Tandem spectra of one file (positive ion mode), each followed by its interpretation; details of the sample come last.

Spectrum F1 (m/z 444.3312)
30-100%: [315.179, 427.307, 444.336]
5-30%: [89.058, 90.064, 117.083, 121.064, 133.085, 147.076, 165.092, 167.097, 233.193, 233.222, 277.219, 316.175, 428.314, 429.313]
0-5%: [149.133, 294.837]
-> Not annotated. It comes off at 11.5 min.

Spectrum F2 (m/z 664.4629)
30-100%: [664.462 [C34H66NO11+ (precursor)]]
5-30%: [89.060 [C4H9O2+], 133.086 [C6H13O3+], 165.090 [C10H13O2+], 233.190 [C16H25O+], 277.220, 647.435 [C34H63O11+ loss of NH3]]
0-5%: [87.042, 119.047, 121.065 [C8H9O+], 122.068, 131.072, 134.089, 147.079 [C10H11O+], 148.085, 149.131 [C11H17+], 177.109, 221.136 [C10H21O5+], 231.177, 278.218, 321.244, 648.433 [C33H62NO11+ loss of CH4]]
-> Composition C34H66NO11+; not identified further. (p = 0.99). It comes off at 11.5 min.

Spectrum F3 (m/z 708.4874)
30-100%: [708.487 [C36H70NO12+ (precursor)]]
5-30%: [89.059 [C4H9O2+], 133.085 [C6H13O3+], 177.109, 233.188 [C16H25O+], 277.214 [C18H29O2+], 691.458 [C36H67O12+ loss of NH3], 692.463]
0-5%: [87.045 [C4H7O2+], 121.065 [C8H9O+], 134.087, 147.081 [C10H11O+], 165.088, 209.118, 278.221, 287.143 [C21H19O+], 303.225, 321.238, 579.331 [C28H51O12+], 580.342, 641.348, 693.476]
-> Ion C36H70NO12+, likely [M+NH4]+ of C36H66O12; structure open. (p = 0.95). It comes off at 11.5 min.
Structure candidates for C36H66O12 [M+NH4]+, most likely first: Octoxynol-11, CC(C)(C)CC(C)(C)c1ccc(OCCOCCOCCOCCOCCOCCOCCOCCOCCOCCOCCO)cc1, p=17%; CCCCCCCCc1ccc(OCCOCCOCCOCCOCCOCCOCCOCCOCCOCCOCCO)cc1, p=17%; something else, p=66%

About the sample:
Species: Citrus sinensis
Mass spectrometer: maXis 4G
Extract: ethanol (100%)
Material: leaf
Title: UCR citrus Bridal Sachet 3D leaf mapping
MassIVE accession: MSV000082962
